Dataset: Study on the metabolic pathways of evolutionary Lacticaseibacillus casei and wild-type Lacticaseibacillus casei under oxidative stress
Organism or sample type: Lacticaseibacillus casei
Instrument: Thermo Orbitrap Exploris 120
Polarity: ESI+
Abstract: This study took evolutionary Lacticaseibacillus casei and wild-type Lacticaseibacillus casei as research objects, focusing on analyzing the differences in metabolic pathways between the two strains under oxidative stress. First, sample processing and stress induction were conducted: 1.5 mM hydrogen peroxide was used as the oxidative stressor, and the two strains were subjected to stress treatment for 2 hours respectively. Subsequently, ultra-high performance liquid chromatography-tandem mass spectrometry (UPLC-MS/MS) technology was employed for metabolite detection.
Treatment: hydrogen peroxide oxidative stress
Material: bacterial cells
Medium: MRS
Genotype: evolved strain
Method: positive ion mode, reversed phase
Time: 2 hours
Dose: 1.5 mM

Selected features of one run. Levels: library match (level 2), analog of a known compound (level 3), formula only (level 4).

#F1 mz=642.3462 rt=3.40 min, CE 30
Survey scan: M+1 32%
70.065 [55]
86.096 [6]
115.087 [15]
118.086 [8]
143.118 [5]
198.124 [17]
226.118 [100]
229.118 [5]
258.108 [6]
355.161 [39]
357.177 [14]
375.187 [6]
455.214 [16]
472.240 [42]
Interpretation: Ion C28H48N7O10+, likely [M+H]+ of C28H47N7O10; structure open.
Peaks: m/z 472.240 C20H34N5O8+; m/z 455.214 C20H31N4O8+; m/z 375.187 C15H27N4O7+; m/z 357.177 C15H25N4O6+; m/z 355.161 C15H23N4O6+; m/z 258.108 C10H16N3O5+; m/z 229.118 C10H17N2O4+; m/z 226.118 C10H16N3O3+; m/z 198.124 C9H16N3O2+; m/z 143.118 C7H15N2O+; m/z 118.086 C5H12NO2+; m/z 115.087 C5H11N2O+; m/z 86.096 C5H12N+; m/z 70.065 C4H8N+

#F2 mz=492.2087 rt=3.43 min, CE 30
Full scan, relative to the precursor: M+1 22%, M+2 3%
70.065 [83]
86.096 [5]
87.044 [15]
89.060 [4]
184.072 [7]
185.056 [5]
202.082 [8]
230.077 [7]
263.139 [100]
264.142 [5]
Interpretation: Ion C22H30N5O8+, likely [M+H]+ of C22H29N5O8; structure open.
Possible structures for C22H29N5O8 [M+H]+ (probability): NC(=O)CC(N)C(=O)NC(CC(=O)O)C(=O)N1CCCC1C(=O)NC(Cc1ccccc1)C(=O)O (in silico): 21%; something else: 79%
Peaks: m/z 263.139 C14H19N2O3+; m/z 230.077 C8H12N3O5+; m/z 202.082 C7H12N3O4+; m/z 185.056 C7H9N2O4+; m/z 184.072 C7H10N3O3+; m/z 89.060 C4H9O2+; m/z 87.044 C4H7O2+; m/z 86.096 C5H12N+; m/z 70.065 C4H8N+

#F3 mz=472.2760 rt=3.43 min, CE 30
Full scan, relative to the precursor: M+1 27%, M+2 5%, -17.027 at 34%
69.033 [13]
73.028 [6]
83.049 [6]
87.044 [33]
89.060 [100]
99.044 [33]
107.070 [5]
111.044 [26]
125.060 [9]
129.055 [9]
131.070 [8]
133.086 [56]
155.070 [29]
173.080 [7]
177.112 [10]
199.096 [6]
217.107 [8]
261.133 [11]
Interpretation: Ion C20H42NO11+, likely [M+NH4]+ of C20H38O11; structure open.
Possible structures for C20H38O11 [M+NH4]+ (probability): OCCOCCOCCOCCOC1COC2C(OCCOCCOCCO)COC12 (in silico): 12%; OCCOCCOCCOCCOC=COC=COCCOCCOCCOCCO (in silico): 3%; something else: 85%
Peaks: m/z 217.107 C10H17O5+; m/z 199.096 C10H15O4+; m/z 177.112 C8H17O4+; m/z 173.080 C8H13O4+; m/z 155.070 C8H11O3+; m/z 133.086 C6H13O3+; m/z 131.070 C6H11O3+; m/z 129.055 C6H9O3+; m/z 125.060 C7H9O2+; m/z 111.044 C6H7O2+; m/z 107.070 C4H11O3+; m/z 99.044 C5H7O2+; m/z 89.060 C4H9O2+; m/z 87.044 C4H7O2+; m/z 83.049 C5H7O+; m/z 73.028 C3H5O2+; m/z 69.033 C4H5O+

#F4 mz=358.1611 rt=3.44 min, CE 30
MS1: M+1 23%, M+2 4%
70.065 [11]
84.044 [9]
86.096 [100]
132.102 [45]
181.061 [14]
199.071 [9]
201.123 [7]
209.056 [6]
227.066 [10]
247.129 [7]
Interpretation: Ion C15H24N3O7+, likely [M+H]+ of C15H23N3O7; structure open.
Possible structures for C15H23N3O7 [M+H]+ (probability): CCC(C)C(NC(=O)C(CC(=O)O)NC(=O)C1CCC(=O)N1)C(=O)O (in silico): 14%; something else: 86%
Peaks: m/z 247.129 C10H19N2O5+; m/z 227.066 C9H11N2O5+; m/z 209.056 C9H9N2O4+; m/z 201.123 C9H17N2O3+; m/z 199.071 C8H11N2O4+; m/z 181.061 C8H9N2O3+; m/z 132.102 C6H14NO2+; m/z 86.096 C5H12N+; m/z 84.044 C4H6NO+; m/z 70.065 C4H8N+

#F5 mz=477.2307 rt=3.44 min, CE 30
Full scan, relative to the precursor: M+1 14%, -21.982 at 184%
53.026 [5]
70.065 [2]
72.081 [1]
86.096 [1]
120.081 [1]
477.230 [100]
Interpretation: The ion is C21H34N4NaO7+. This ion alone may not settle the call.
Peaks: m/z 477.230 precursor; m/z 120.081 C8H10N+; m/z 86.096 C5H12N+; m/z 72.081 C4H10N+; m/z 70.065 C4H8N+

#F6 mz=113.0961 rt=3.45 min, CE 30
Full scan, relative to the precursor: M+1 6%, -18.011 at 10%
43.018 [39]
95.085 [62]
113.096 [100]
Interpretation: The ion is C7H13O+. Likely class: Organooxygen compounds. May be an in-source fragment.
Peaks: m/z 113.096 precursor; m/z 95.085 C7H11+ (H2O lost); m/z 43.018 C2H3O+ (C5H10 lost)

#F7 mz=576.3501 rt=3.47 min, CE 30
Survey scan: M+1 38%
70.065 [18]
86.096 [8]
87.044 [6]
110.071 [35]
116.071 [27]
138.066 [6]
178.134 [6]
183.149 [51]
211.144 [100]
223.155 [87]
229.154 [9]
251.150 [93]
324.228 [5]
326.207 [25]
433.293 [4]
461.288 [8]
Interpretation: Ion C28H46N7O6+, likely [M+H]+ of C28H45N7O6; structure open.
Possible structures for C28H45N7O6 [M+H]+ (probability): CC(C)CC(NC(=O)C1CCCN1C(=O)C(CC(C)C)NC(=O)C(N)Cc1cnc[nH]1)C(=O)N1CCCC1C(=O)O: 30%; CC(C)CC(N)C(=O)NC(Cc1cnc[nH]1)C(=O)N1CCCC1C(=O)NC(CC(C)C)C(=O)N1CCCC1C(=O)O (in silico): 4%; something else: 66%
Peaks: m/z 461.288 C23H37N6O4+; m/z 433.293 C22H37N6O3+; m/z 326.207 C16H28N3O4+; m/z 324.228 C17H30N3O3+; m/z 251.150 C12H19N4O2+; m/z 229.154 C11H21N2O3+; m/z 223.155 C11H19N4O+; m/z 211.144 C11H19N2O2+; m/z 183.149 C10H19N2O+; m/z 178.134 C10H16N3+; m/z 138.066 C6H8N3O+; m/z 116.071 C5H10NO2+; m/z 110.071 C5H8N3+; m/z 87.044 C4H7O2+; m/z 86.096 C5H12N+; m/z 70.065 C4H8N+

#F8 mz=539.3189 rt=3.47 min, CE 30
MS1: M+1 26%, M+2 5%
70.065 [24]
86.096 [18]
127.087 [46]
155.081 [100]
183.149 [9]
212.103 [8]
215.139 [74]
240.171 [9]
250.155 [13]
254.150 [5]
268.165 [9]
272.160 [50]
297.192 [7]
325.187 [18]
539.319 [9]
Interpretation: Ion C25H43N6O7+, likely [M+H]+ of C25H42N6O7; structure open.
Possible structures for C25H42N6O7 [M+H]+ (probability): CCC(C)C(NC(=O)C1CCCN1C(=O)CN)C(=O)NCC(=O)N1CCCC1C(=O)NC(C(=O)O)C(C)C: 25%; CC(C)CC(NC(=O)C1CCCN1C(=O)CN)C(=O)NCC(=O)N1CCCC1C(=O)NC(C(=O)O)C(C)C (in silico): 6%; something else: 69%
Peaks: m/z 539.319 precursor; m/z 325.187 C15H25N4O4+; m/z 297.192 C14H25N4O3+; m/z 272.160 C12H22N3O4+; m/z 268.165 C13H22N3O3+; m/z 254.150 C12H20N3O3+; m/z 250.155 C13H20N3O2+; m/z 240.171 C12H22N3O2+; m/z 215.139 C10H19N2O3+; m/z 212.103 C9H14N3O3+; m/z 183.149 C10H19N2O+; m/z 155.081 C7H11N2O2+; m/z 127.087 C6H11N2O+; m/z 86.096 C5H12N+; m/z 70.065 C4H8N+

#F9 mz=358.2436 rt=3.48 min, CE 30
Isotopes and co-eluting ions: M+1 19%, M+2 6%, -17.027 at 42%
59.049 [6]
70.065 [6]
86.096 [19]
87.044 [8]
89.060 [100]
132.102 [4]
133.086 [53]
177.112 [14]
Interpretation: Ion C15H36NO8+, likely [M+NH4]+ of C15H32O8; structure open.
Possible structures for C15H32O8 [M+NH4]+ (probability): COCCOCCOCCOCCOCCOCCOCCO: 24%; OCCCOCCOCCOCCOCCOCCOCCO: 21%; CC(O)COCCOCCOCCOCCOCCOCCO: 7%; something else: 48%
Peaks: m/z 177.112 C8H17O4+; m/z 133.086 C6H13O3+; m/z 89.060 C4H9O2+; m/z 87.044 C4H7O2+; m/z 59.049 C3H7O+

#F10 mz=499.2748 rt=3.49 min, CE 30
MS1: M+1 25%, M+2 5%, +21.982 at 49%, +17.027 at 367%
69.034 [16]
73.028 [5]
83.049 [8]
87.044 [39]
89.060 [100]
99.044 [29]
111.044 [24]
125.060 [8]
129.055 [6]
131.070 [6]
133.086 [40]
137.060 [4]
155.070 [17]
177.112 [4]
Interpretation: Ion C22H43O12+, likely [M+H]+ of C22H42O12; structure open.
Possible structures for C22H42O12 [M+H]+ (probability): OCCOCCOCCOCCOC1COC2C(OCCOCCOCCOCCO)COC12: 43%; O=C(CCCCC(=O)OCCOCCOCCOCCO)OCCOCCOCCOCCO: 11%; something else: 46%
Peaks: m/z 177.112 C8H17O4+; m/z 155.070 C8H11O3+; m/z 137.060 C8H9O2+; m/z 133.086 C6H13O3+; m/z 131.070 C6H11O3+; m/z 129.055 C6H9O3+; m/z 125.060 C7H9O2+; m/z 111.044 C6H7O2+; m/z 99.044 C5H7O2+; m/z 89.060 C4H9O2+; m/z 87.044 C4H7O2+; m/z 83.049 C5H7O+; m/z 73.028 C3H5O2+; m/z 69.034 C4H5O+

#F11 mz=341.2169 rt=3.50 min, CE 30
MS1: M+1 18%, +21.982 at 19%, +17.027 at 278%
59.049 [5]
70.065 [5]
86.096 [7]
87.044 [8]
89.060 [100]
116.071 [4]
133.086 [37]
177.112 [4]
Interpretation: Ion C15H33O8+, likely [M+H]+ of C15H32O8; structure open.
Possible structures for C15H32O8 [M+H]+ (probability): CC(O)COCCOCCOCCOCCOCCOCCO: 26%; COCCOCCOCCOCCOCCOCCOCCO: 21%; OCCCOCCOCCOCCOCCOCCOCCO: 10%; CC(CO)OCCOCCOCCOCCOCCOCCO (in silico): 8%; something else: 35%
Peaks: m/z 177.112 C8H17O4+; m/z 133.086 C6H13O3+; m/z 89.060 C4H9O2+; m/z 87.044 C4H7O2+; m/z 59.049 C3H7O+

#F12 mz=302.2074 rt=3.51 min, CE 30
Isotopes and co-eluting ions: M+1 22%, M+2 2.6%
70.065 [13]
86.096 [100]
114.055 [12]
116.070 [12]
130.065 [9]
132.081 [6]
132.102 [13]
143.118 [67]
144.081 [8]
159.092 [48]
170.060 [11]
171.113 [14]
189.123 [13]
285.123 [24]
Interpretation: Ion C14H28N3O4+, likely [M+H]+ of C14H27N3O4; structure open.
Possible structures for C14H27N3O4 [M+H]+ (probability): CC(C)CC(N)C(=O)NCC(=O)NC(CC(C)C)C(=O)O: 13%; Leu-Gly-Ile, CCC(C)C(NC(=O)CNC(=O)C(N)CC(C)C)C(=O)O: 8%; Ile-Gly-Leu, CCC(C)C(N)C(=O)NCC(=O)NC(CC(C)C)C(=O)O: 7%; Ile-Gly-Ile, CCC(C)C(N)C(=O)NCC(=O)NC(C(=O)O)C(C)CC: 5%; something else: 67%
Peaks: m/z 189.123 C8H17N2O3+; m/z 171.113 C8H15N2O2+; m/z 159.092 C10H11N2+; m/z 144.081 C10H10N+; m/z 143.118 C7H15N2O+; m/z 132.102 C6H14NO2+; m/z 132.081 C9H10N+; m/z 130.065 C9H8N+; m/z 116.070 C5H10NO2+; m/z 114.055 C5H8NO2+; m/z 86.096 C5H12N+; m/z 70.065 C4H8N+

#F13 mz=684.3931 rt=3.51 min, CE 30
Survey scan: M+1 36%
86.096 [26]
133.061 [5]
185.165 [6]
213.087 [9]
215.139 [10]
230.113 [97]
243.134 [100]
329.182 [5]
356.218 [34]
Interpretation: The ion is C31H54N7O10+.
Peaks: m/z 356.218 C17H30N3O5+; m/z 329.182 C14H25N4O5+; m/z 243.134 C11H19N2O4+; m/z 230.113 C9H16N3O4+; m/z 215.139 C10H19N2O3+; m/z 213.087 C9H13N2O4+; m/z 185.165 C10H21N2O+; m/z 133.061 C4H9N2O3+; m/z 86.096 C5H12N+

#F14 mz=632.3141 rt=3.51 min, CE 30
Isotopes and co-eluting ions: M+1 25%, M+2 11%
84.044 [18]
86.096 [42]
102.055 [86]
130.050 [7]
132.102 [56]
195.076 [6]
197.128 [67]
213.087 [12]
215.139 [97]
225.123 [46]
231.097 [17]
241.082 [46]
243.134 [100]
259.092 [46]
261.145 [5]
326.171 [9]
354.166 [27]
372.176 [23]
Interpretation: Ion C27H46N5O12+, likely [M+H]+ of C27H45N5O12; structure open.
Peaks: m/z 372.176 C16H26N3O7+; m/z 354.166 C16H24N3O6+; m/z 326.171 C15H24N3O5+; m/z 261.145 C11H21N2O5+; m/z 259.092 C10H15N2O6+; m/z 243.134 C11H19N2O4+; m/z 241.082 C10H13N2O5+; m/z 231.097 C9H15N2O5+; m/z 225.123 C11H17N2O3+; m/z 215.139 C10H19N2O3+; m/z 213.087 C9H13N2O4+; m/z 197.128 C10H17N2O2+; m/z 195.076 C9H11N2O3+; m/z 132.102 C6H14NO2+; m/z 130.050 C5H8NO3+; m/z 102.055 C4H8NO2+; m/z 86.096 C5H12N+; m/z 84.044 C4H6NO+

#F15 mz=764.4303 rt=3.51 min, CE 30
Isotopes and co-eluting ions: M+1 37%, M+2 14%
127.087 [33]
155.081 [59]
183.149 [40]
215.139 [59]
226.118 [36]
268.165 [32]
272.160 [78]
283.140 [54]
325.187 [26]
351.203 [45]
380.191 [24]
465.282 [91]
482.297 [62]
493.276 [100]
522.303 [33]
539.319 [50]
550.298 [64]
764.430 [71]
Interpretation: Ion C35H58N9O10+, likely [M+H]+ of C35H57N9O10; structure open. Likely class: Polypeptides.
Possible structures for C35H57N9O10 [M+H]+ (probability): CCC(C)C(NC(=O)C1CCCN1C(=O)CNC(=O)C(C)NC(=O)C1CCCN1C(=O)CN)C(=O)NCC(=O)N1CCCC1C(=O)NC(C(=O)O)C(C)C: 29%; CC(C)CC(NC(=O)C1CCCN1C(=O)CNC(=O)C(C)NC(=O)C1CCCN1C(=O)CN)C(=O)NCC(=O)N1CCCC1C(=O)NC(C(=O)O)C(C)C (in silico): 7%; something else: 64%
Peaks: m/z 764.430 precursor; m/z 550.298 C25H40N7O7+; m/z 539.319 C25H43N6O7+; m/z 380.191 C16H30NO9+; m/z 351.203 C17H27N4O4+; m/z 325.187 C15H25N4O4+; m/z 283.140 C12H19N4O4+; m/z 272.160 C12H22N3O4+; m/z 268.165 C13H22N3O3+; m/z 226.118 C10H16N3O3+; m/z 215.139 C10H19N2O3+; m/z 183.149 C10H19N2O+; m/z 155.081 C7H11N2O2+; m/z 127.087 C6H11N2O+

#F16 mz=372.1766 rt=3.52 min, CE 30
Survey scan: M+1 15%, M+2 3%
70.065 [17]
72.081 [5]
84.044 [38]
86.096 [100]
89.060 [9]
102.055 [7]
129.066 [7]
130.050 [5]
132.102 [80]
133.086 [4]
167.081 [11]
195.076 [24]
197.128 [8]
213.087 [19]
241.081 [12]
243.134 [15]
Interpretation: The ion is C16H26N3O7+. Likely class: Carboxylic acids and derivatives.
Possible structures for C16H27N3O8 [M+H-H2O]+ (probability): Glu-Glu-Leu, CC(C)CC(NC(=O)C(CCC(=O)O)NC(=O)C(N)CCC(=O)O)C(=O)O: 10%; Glu-Glu-Ile, CCC(C)C(NC(=O)C(CCC(=O)O)NC(=O)C(N)CCC(=O)O)C(=O)O: 4%; something else: 86%
Peaks: m/z 243.134 C11H19N2O4+; m/z 241.081 C10H13N2O5+; m/z 213.087 C9H13N2O4+; m/z 197.128 C10H17N2O2+; m/z 195.076 C9H11N2O3+; m/z 167.081 C8H11N2O2+; m/z 133.086 C6H13O3+; m/z 132.102 C6H14NO2+; m/z 130.050 C5H8NO3+; m/z 129.066 C5H9N2O2+; m/z 102.055 C4H8NO2+; m/z 89.060 C4H9O2+; m/z 86.096 C5H12N+; m/z 84.044 C4H6NO+; m/z 72.081 C4H10N+; m/z 70.065 C4H8N+

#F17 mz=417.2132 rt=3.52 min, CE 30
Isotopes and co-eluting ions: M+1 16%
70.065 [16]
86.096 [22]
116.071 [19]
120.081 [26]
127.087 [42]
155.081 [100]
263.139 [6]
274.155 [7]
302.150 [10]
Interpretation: Ion C21H29N4O5+, likely [M+H]+ of C21H28N4O5; structure open.
Possible structures for C21H28N4O5 [M+H]+ (probability): NCC(=O)N1CCCC1C(=O)NC(Cc1ccccc1)C(=O)N1CCCC1C(=O)O (in silico): 21%; something else: 79%
Peaks: m/z 302.150 C16H20N3O3+; m/z 274.155 C15H20N3O2+; m/z 263.139 C14H19N2O3+; m/z 155.081 C7H11N2O2+; m/z 127.087 C6H11N2O+; m/z 120.081 C8H10N+; m/z 116.071 C5H10NO2+; m/z 86.096 C5H12N+; m/z 70.065 C4H8N+

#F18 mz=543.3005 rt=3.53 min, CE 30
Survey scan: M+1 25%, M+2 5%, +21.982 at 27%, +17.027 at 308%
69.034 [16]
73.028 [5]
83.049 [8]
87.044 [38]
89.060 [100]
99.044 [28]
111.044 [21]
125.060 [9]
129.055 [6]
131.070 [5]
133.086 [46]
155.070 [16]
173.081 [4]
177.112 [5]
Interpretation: Ion C24H47O13+, likely [M+H]+ of C24H46O13; structure open.
Possible structures for C24H46O13 [M+H]+ (probability): OCCOCCOCCOCCOCCOC1COC2C(OCCOCCOCCOCCO)COC12 (in silico): 9%; O=C(O)CCCCC(=O)OCCOCCOCCOCCOCCOCCOCCOCCOCCO: 4%; something else: 87%
Peaks: m/z 177.112 C8H17O4+; m/z 173.081 C8H13O4+; m/z 155.070 C8H11O3+; m/z 133.086 C6H13O3+; m/z 131.070 C6H11O3+; m/z 129.055 C6H9O3+; m/z 125.060 C7H9O2+; m/z 111.044 C6H7O2+; m/z 99.044 C5H7O2+; m/z 89.060 C4H9O2+; m/z 87.044 C4H7O2+; m/z 83.049 C5H7O+; m/z 73.028 C3H5O2+; m/z 69.034 C4H5O+

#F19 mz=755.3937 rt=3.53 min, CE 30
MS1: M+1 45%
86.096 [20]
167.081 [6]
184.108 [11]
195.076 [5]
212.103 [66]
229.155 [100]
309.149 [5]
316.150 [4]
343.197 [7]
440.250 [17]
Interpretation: Ion C33H55N8O12+, likely [M+H]+ of C33H54N8O12; structure open.
Peaks: m/z 343.197 C15H27N4O5+; m/z 316.150 C13H22N3O6+; m/z 309.149 C20H21O3+; m/z 229.155 C11H21N2O3+; m/z 212.103 C9H14N3O3+; m/z 195.076 C9H11N2O3+; m/z 184.108 C8H14N3O2+; m/z 167.081 C8H11N2O2+; m/z 86.096 C5H12N+

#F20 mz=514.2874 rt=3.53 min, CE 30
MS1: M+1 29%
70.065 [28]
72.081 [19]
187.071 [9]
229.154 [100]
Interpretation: The ion is C23H40N5O8+.
Peaks: m/z 229.154 C11H21N2O3+; m/z 187.071 C7H11N2O4+; m/z 72.081 C4H10N+; m/z 70.065 C4H8N+

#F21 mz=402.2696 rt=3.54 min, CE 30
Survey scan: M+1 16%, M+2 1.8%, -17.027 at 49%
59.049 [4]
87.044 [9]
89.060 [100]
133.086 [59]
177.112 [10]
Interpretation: Ion C17H40NO9+, likely [M+NH4]+ of C17H36O9; structure open. Likely class: Organooxygen compounds.
Possible structures for C17H36O9 [M+NH4]+ (probability): COCCOCCOCCOCCOCCOCCOCCOCCO: 23%; OCCOCCOCCOCCCOCCOCCOCCOCCO (in silico): 6%; OCCOCCOCCCOCCOCCOCCOCCOCCO (in silico): 3%; something else: 68%
Peaks: m/z 177.112 C8H17O4+; m/z 133.086 C6H13O3+; m/z 89.060 C4H9O2+; m/z 87.044 C4H7O2+; m/z 59.049 C3H7O+

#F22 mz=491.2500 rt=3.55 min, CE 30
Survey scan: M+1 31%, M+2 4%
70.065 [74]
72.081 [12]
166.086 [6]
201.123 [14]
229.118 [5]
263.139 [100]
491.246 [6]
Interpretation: The ion is C24H35N4O7+.
Peaks: m/z 491.246 precursor; m/z 263.139 C14H19N2O3+; m/z 229.118 C10H17N2O4+; m/z 201.123 C9H17N2O3+; m/z 166.086 C9H12NO2+; m/z 72.081 C4H10N+; m/z 70.065 C4H8N+

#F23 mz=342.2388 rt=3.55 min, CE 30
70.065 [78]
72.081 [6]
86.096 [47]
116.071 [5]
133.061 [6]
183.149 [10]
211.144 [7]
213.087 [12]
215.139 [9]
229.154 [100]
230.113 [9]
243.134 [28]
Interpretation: Tentative: diprotin A (C17H31N3O4, [M+H]+), CCC(C)C(N)C(=O)N1CCCC1C(=O)NC(C(=O)O)C(C)CC, or a close isomer.
Peaks: m/z 229.154 C11H21N2O3+; m/z 211.144 C11H19N2O2+; m/z 183.149 C10H19N2O+; m/z 116.071 C5H10NO2+; m/z 86.096 C5H12N+; m/z 72.081 C4H10N+; m/z 70.065 C4H8N+

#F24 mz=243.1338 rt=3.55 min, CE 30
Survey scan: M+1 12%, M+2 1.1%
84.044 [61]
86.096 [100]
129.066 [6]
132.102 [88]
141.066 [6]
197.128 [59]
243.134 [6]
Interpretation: The ion is C11H19N2O4+. Likely class: Carboxylic acids and derivatives.
Peaks: m/z 243.134 precursor; m/z 197.128 C10H17N2O2+ (CH2O2 lost); m/z 141.066 C6H9N2O2+; m/z 132.102 C6H14NO2+; m/z 129.066 C5H9N2O2+; m/z 86.096 C5H12N+; m/z 84.044 C4H6NO+

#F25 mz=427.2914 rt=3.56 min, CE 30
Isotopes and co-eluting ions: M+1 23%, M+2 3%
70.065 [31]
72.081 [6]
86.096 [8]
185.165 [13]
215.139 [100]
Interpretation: Ion C21H39N4O5+, likely [M+H]+ of C21H38N4O5; structure open.
Possible structures for C21H38N4O5 [M+H]+ (probability): CC(C)CC(NC(=O)C(N)C(C)C)C(=O)N1CCCC1C(=O)NC(C(=O)O)C(C)C: 15%; CCC(C)C(NC(=O)C(N)C(C)C)C(=O)N1CCCC1C(=O)NC(C(=O)O)C(C)C (in silico): 7%; something else: 78%
Peaks: m/z 215.139 C10H19N2O3+; m/z 185.165 C10H21N2O+; m/z 86.096 C5H12N+; m/z 72.081 C4H10N+; m/z 70.065 C4H8N+

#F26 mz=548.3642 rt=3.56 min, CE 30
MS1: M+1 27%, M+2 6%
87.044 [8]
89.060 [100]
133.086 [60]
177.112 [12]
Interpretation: Ion C24H54NO12+, likely [M+NH4]+ of C24H50O12; structure open.
Possible structures for C24H50O12 [M+NH4]+ (probability): CCOCCOCCOCCOCCOCCOCCOCCOCCOCCOCCOCCO (in silico): 13%; something else: 87%
Peaks: m/z 177.112 C8H17O4+; m/z 133.086 C6H13O3+; m/z 89.060 C4H9O2+; m/z 87.044 C4H7O2+

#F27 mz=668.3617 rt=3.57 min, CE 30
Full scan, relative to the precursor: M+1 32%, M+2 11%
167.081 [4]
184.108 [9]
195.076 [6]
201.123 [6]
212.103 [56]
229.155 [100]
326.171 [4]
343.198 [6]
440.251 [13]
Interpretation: Ion C30H50N7O10+, likely [M+H]+ of C30H49N7O10; structure open. Likely class: Peptidomimetics.
Peaks: m/z 440.251 C20H34N5O6+; m/z 343.198 C15H27N4O5+; m/z 326.171 C15H24N3O5+; m/z 229.155 C11H21N2O3+; m/z 212.103 C9H14N3O3+; m/z 201.123 C9H17N2O3+; m/z 195.076 C9H11N2O3+; m/z 184.108 C8H14N3O2+; m/z 167.081 C8H11N2O2+

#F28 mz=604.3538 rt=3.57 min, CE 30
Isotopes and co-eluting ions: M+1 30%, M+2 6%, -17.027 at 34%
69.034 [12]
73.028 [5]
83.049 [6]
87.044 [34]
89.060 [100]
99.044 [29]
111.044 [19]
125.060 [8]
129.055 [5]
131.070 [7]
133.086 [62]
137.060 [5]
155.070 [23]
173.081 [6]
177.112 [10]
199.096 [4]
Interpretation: Ion C26H54NO14+, likely [M+NH4]+ of C26H50O14; structure open.
Peaks: m/z 199.096 C10H15O4+; m/z 177.112 C8H17O4+; m/z 173.081 C8H13O4+; m/z 155.070 C8H11O3+; m/z 137.060 C8H9O2+; m/z 133.086 C6H13O3+; m/z 131.070 C6H11O3+; m/z 129.055 C6H9O3+; m/z 125.060 C7H9O2+; m/z 111.044 C6H7O2+; m/z 99.044 C5H7O2+; m/z 89.060 C4H9O2+; m/z 87.044 C4H7O2+; m/z 83.049 C5H7O+; m/z 73.028 C3H5O2+; m/z 69.034 C4H5O+

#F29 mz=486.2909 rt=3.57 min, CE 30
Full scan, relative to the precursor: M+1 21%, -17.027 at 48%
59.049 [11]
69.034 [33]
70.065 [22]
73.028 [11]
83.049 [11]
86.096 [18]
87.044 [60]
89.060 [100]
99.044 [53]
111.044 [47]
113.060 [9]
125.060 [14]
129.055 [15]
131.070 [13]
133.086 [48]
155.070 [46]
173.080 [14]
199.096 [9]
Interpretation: The ion is C21H44NO11+.
Peaks: m/z 199.096 C10H15O4+; m/z 173.080 C8H13O4+; m/z 155.070 C8H11O3+; m/z 133.086 C6H13O3+; m/z 131.070 C6H11O3+; m/z 129.055 C6H9O3+; m/z 125.060 C7H9O2+; m/z 113.060 C6H9O2+; m/z 111.044 C6H7O2+; m/z 99.044 C5H7O2+; m/z 89.060 C4H9O2+; m/z 87.044 C4H7O2+; m/z 83.049 C5H7O+; m/z 73.028 C3H5O2+; m/z 69.034 C4H5O+; m/z 59.049 C3H7O+
